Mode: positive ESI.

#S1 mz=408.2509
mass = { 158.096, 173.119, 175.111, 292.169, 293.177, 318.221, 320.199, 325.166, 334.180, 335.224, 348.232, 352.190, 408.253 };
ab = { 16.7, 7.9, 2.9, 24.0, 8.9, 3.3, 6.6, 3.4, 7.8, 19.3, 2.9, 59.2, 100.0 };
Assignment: Main product ions: 352.190 C22H26NO3+, 334.180 C22H24NO2+, 292.169 C20H22NO+, 158.096 C11H12N+. Ion formula C26H34NO3+; adduct and structure open. Confidence 1.00. Eluted at 18.4 min.

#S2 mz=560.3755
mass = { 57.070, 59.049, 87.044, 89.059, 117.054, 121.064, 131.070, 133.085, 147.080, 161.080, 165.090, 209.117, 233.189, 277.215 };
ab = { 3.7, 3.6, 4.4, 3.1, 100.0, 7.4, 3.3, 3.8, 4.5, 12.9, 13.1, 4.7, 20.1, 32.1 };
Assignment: Ion C29H54NO9+, likely [M+NH4]+ of C29H50O9; structure open. Class: Benzene and substituted derivatives. Confidence 0.99. Eluted at 19.4 min.
Possible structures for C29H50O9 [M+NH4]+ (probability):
- COC(=O)COCCOCCOCCOCCOCCOCCOc1ccc(C(C)(C)CC(C)(C)C)cc1 (in silico) 0.22
- CCCCCCCCc1ccc(OCCOCCOCCOCCOCCOCCOCC(=O)OC)cc1 0.04
- not listed 0.74

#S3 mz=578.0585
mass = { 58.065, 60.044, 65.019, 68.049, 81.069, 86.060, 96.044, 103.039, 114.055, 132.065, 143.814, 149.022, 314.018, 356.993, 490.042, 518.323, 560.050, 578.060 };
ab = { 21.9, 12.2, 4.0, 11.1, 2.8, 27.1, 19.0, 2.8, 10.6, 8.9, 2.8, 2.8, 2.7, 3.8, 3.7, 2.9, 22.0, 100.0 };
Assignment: Formula only (level 4): C20H10F3N9O9, [M+H]+. Eluted at 19.1 min.

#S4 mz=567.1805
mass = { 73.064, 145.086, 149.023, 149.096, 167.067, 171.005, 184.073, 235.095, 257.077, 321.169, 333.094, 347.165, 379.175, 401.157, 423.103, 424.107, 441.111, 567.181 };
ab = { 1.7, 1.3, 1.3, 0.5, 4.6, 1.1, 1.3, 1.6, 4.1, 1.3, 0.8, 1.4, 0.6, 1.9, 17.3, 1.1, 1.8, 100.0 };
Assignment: Peaks explained: 423.103 C21H20NaO8+, 257.077 C13H14NaO4+, 167.067 C7H12NaO3+. Ion C28H32NaO11+, likely [M+Na]+ of C28H32O11; structure open. Confidence 0.95. Eluted at 18.0 min.

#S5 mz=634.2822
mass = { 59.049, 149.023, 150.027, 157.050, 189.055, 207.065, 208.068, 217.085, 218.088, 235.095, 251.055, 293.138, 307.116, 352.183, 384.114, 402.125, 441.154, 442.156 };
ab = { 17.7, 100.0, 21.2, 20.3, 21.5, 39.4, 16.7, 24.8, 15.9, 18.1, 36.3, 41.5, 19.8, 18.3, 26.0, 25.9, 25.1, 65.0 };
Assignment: Ion C32H44NO12+, likely [M+NH4]+ of C32H40O12; structure open. Confidence 0.96. Eluted at 17.9 min.

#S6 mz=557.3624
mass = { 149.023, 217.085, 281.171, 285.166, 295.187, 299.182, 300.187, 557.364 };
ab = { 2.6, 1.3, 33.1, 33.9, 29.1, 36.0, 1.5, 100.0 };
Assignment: Ion C28H54NaO9+, likely [M+Na]+ of C28H54O9; structure open. Confidence 0.92. Eluted at 18.2 min.

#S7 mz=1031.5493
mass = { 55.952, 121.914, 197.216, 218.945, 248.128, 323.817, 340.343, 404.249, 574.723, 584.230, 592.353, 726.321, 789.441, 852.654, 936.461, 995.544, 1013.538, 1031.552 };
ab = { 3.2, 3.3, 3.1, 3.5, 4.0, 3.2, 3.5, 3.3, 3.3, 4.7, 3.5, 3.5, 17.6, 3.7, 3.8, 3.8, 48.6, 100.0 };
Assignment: No confident match or formula. Eluted at 17.9 min.

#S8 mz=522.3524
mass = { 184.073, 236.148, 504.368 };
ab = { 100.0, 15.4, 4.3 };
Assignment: Ion formula C26H53NO7P+; adduct and structure open. Confidence 1.00. Eluted at 18.1 min.

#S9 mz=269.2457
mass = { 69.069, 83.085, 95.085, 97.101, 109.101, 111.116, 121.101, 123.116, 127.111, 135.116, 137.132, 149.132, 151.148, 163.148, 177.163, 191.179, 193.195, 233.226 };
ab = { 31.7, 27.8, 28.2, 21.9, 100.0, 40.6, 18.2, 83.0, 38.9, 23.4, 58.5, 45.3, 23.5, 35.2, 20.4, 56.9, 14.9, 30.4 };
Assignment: Assigned ions: 137.132 C10H17+, 123.116 C9H15+, 109.101 C8H13+. Ion C17H33O2+, likely [M+H]+ of C17H32O2; structure open. Confidence 0.81. Eluted at 18.7 min.
Possible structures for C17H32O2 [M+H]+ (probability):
- CC(O)CC1C(C)(O)CCC2C(C)(C)CCCC21C 0.12
- CC1CC(C)(C)C2CCC(C)(O)C(CCO)C2(C)C1 0.03
- not listed 0.85

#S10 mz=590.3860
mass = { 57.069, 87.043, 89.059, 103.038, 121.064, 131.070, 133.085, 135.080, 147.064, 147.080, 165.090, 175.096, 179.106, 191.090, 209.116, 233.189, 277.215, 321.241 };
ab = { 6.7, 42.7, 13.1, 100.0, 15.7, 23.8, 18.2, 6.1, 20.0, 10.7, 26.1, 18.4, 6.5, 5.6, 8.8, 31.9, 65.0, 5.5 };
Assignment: Ion C30H56NO10+, likely [M+NH4]+ of C30H52O10; structure open. Class: Benzene and substituted derivatives. Confidence 0.98. Eluted at 18.6 min.
Possible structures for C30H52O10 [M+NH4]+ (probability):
- CC(C)(C)CC(C)(C)c1ccc(OCCOCCOCCOCCOCCOCCOCCOCC(=O)O)cc1 (in silico) 0.18
- CCCCCCCCc1ccc(OCCOCCOCCOCCOCCOCCOCCOCC(=O)O)cc1 0.07
- not listed 0.75

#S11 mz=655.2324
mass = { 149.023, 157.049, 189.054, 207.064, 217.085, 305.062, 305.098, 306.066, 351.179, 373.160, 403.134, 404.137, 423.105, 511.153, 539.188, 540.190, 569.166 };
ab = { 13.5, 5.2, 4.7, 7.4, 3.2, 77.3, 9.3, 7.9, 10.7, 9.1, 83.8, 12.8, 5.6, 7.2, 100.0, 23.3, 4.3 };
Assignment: Fragments: 403.134 C19H24NaO8+, 305.062 C13H14NaO7+, 149.023 C8H5O3+. Ion C32H40NaO13+, likely [M+Na]+ of C32H40O13; structure open. Confidence 0.97. Eluted at 18.0 min.

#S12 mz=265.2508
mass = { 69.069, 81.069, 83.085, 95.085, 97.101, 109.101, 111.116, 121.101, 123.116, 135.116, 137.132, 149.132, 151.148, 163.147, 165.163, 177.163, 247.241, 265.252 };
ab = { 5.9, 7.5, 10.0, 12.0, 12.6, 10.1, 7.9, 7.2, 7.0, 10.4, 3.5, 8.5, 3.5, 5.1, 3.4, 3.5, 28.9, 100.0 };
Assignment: [M+H-H2O]+ of FA 18:1, C18H34O2; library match, given at the level the spectrum supports. The chain is known only by its carbons and double bonds. Eluted at 20.4 min.

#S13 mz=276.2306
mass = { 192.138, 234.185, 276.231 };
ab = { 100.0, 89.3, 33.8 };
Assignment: Ion C18H30NO+, likely [M+H]+ of C18H29NO; structure open. Confidence 0.99. Eluted at 18.2 min.
Possible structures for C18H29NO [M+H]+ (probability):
- N-[2,6-di(propan-2-yl)phenyl]hexanamide, CCCCCC(=O)Nc1c(C(C)C)cccc1C(C)C 0.43
- N-(4-propan-2-ylphenyl)nonanamide, CCCCCCCCC(=O)Nc1ccc(C(C)C)cc1 0.07
- not listed 0.50

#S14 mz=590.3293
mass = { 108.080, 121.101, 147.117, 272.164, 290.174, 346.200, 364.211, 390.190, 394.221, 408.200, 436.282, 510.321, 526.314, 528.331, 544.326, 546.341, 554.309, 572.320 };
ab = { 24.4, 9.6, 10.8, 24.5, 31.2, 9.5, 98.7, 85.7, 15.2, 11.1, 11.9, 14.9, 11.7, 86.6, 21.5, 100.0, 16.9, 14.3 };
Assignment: Peaks explained: 546.341 C31H48NO7+, 528.331 C31H46NO6+, 390.190 C21H28NO6+, 364.211 C20H30NO5+, 290.174 C17H24NO3+, 272.164 C17H22NO2+. Ion C32H48NO9+, likely [M+H]+ of C32H47NO9; structure open. Confidence 0.81. Eluted at 19.1 min.

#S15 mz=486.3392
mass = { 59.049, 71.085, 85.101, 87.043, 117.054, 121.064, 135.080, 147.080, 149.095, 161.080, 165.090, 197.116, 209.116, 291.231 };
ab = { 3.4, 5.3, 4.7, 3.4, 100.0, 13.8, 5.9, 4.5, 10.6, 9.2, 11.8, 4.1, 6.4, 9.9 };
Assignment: Ion formula C26H48NO7+; adduct and structure open. Confidence 0.99. Eluted at 20.2 min.

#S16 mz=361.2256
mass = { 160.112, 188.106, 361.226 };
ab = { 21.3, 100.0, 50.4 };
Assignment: Ion C24H29N2O+, likely [M+H]+ of C24H28N2O; structure open. Confidence 0.96. Eluted at 19.1 min.
Possible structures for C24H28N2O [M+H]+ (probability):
- CN1C(=CC2C(=O)C(C)(C)c3ccccc3N2C)C(C)(C)c2ccccc21 0.26
- CN1C2=CC3(OC2C(C)(C)c2ccccc21)N(C)c1ccccc1C3(C)C 0.11
- CN(C)c1ccc(C=C2CCCC(=Cc3ccc(N(C)C)cc3)C2=O)cc1 0.05
- not listed 0.58

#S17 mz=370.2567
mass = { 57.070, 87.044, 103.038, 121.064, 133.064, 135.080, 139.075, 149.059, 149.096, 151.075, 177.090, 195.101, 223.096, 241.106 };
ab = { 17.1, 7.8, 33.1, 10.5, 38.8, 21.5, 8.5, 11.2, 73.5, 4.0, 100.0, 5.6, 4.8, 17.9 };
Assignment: Fragment formulas: 177.090 C11H13O2+, 149.096 C10H13O+, 133.064 C9H9O+, 103.038 C4H7O3+. Ion formula C20H36NO5+; adduct and structure open. Confidence 0.96. Eluted at 18.5 min.

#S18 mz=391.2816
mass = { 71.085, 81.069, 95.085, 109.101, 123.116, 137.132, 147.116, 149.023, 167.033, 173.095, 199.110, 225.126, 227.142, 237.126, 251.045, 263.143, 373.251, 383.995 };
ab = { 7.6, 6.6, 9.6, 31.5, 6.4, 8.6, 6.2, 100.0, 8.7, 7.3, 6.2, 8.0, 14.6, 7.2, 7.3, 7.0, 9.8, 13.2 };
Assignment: Ion formula C24H39O4+; adduct and structure open. Class: Benzene and substituted derivatives. Confidence 0.99. Eluted at 19.6 min.

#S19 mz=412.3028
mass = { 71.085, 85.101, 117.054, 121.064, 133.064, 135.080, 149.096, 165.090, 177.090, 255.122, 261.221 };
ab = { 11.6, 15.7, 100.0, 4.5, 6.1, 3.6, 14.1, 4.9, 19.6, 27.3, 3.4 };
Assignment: Fragment formulas: 255.122 C13H19O5+, 177.090 C11H13O2+, 117.054 C5H9O3+. Ion formula C23H42NO5+; adduct and structure open. Confidence 0.99. Eluted at 20.4 min.

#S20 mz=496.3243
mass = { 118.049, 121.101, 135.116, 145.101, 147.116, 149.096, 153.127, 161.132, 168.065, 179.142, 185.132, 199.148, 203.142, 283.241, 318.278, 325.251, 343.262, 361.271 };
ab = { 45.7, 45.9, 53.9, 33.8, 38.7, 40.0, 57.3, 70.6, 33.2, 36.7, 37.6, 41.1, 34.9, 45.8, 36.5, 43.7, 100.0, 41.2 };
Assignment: Assigned ions: 343.262 C23H35O2+, 161.132 C12H17+. Ion formula C27H46NO7+; adduct and structure open. Confidence 0.99. Eluted at 19.7 min.

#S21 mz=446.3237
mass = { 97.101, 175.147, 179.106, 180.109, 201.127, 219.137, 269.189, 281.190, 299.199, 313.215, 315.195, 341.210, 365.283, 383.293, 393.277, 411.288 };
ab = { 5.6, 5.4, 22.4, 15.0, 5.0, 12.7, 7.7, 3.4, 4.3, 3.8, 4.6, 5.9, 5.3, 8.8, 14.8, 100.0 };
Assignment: Peaks explained: 411.288 C27H39O3+, 393.277 C27H37O2+, 179.106 C11H15O2+. Ion C27H44NO4+, likely [M+NH4]+ of C27H40O4; structure open. Confidence 0.99. Eluted at 19.7 min.

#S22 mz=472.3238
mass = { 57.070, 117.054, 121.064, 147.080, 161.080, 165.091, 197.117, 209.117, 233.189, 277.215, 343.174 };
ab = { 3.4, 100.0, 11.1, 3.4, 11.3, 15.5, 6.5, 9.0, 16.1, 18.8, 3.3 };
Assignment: Ion formula C25H46NO7+; adduct and structure open. Class: Benzene and substituted derivatives. Confidence 1.00. Eluted at 19.5 min.

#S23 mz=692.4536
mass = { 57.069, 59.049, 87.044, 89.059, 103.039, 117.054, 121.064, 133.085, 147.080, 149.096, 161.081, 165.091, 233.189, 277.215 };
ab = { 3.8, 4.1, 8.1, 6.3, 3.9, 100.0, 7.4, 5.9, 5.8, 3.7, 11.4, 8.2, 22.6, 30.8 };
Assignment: Peaks explained: 277.215 C18H29O2+, 233.189 C16H25O+, 165.091 C10H13O2+, 161.081 C7H13O4+, 117.054 C5H9O3+, 87.044 C4H7O2+. Ion C35H66NO12+, likely [M+NH4]+ of C35H62O12; structure open. Class: Benzene and substituted derivatives. Confidence 0.99. Eluted at 19.3 min.
Possible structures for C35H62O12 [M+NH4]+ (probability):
- COC(=O)COCCOCCOCCOCCOCCOCCOCCOCCOCCOc1ccc(C(C)(C)CC(C)(C)C)cc1 (in silico) 0.20
- CCCCCCCCc1ccc(OCCOCCOCCOCCOCCOCCOCCOCCOCCOCC(=O)OC)cc1 0.06
- not listed 0.74

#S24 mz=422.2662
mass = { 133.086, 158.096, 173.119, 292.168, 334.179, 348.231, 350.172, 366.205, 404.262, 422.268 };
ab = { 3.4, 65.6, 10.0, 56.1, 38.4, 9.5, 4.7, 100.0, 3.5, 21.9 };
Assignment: Ion formula C27H36NO3+; adduct and structure open. Confidence 0.96. Eluted at 19.7 min.

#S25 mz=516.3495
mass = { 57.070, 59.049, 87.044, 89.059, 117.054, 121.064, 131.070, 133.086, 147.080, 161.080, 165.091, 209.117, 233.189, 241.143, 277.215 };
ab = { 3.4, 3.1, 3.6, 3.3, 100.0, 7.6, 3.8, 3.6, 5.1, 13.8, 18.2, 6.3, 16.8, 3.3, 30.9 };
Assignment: Ion C27H50NO8+, likely [M+NH4]+ of C27H46O8; structure open. Confidence 1.00. Eluted at 19.5 min.
Possible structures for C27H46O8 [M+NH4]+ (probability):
- COC(=O)COCCOCCOCCOCCOCCOc1ccc(C(C)(C)CC(C)(C)C)cc1 (in silico) 0.23
- not listed 0.77

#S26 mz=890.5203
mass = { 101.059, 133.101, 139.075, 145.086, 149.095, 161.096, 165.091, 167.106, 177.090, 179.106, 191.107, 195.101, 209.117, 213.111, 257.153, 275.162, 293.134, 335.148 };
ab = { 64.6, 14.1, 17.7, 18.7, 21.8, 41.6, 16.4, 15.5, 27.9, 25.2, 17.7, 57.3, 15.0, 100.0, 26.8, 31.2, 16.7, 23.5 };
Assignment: Peaks explained: 213.111 C11H17O4+, 195.101 C11H15O3+, 161.096 C11H13O+. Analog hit: pectenotoxin 2 | CC1=CC(C)CC2(C)CCC(O2)C23CCC(C)(CC(O2)C2OC(C)(CC2=O)C(O)C2CCC4(CCCC(O4)C(C)C(=O)OC4CC(C5(O)OCCC(C)C5O)OC4C=C1)O2)O3 | [M+NH4]+ | delta +14.0157 | +CH2. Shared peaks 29, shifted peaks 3. Likely C48H72O14, observed as [M+NH4]+. Treat the relationship as a lead only. Eluted at 19.7 min.

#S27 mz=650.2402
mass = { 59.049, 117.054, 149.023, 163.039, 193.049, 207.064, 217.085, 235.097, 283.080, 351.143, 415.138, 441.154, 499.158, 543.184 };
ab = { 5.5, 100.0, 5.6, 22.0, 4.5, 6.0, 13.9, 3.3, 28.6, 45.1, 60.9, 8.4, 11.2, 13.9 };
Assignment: Ion C31H40NO14+, likely [M+NH4]+ of C31H36O14; structure open. Confidence 0.97. Eluted at 18.2 min.

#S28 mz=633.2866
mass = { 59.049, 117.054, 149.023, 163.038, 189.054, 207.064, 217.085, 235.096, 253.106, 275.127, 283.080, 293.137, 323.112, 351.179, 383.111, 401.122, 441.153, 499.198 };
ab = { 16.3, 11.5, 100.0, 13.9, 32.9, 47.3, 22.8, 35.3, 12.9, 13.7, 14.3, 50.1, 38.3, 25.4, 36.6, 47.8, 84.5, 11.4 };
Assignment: Main product ions: 441.153 C24H25O8+, 401.122 C21H21O8+, 293.137 C16H21O5+, 149.023 C8H5O3+. Ion C33H45O12+, likely [M+H]+ of C33H44O12; structure open. Confidence 0.92. Eluted at 18.0 min.

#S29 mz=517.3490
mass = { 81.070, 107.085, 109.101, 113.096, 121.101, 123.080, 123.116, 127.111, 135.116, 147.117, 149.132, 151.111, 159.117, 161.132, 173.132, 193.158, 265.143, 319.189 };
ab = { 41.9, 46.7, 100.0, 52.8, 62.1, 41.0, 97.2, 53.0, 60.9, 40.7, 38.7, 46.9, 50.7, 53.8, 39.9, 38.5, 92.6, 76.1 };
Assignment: Ion formula C31H49O6+; adduct and structure open. Confidence 1.00. Eluted at 20.5 min.

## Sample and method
Source given for the study: environmental samples
Acquired on: LTQ Orbitrap Elite
Extract: solid phase extraction, PPL 200 mg
Material: bulk seawater dissolved organic matter
Data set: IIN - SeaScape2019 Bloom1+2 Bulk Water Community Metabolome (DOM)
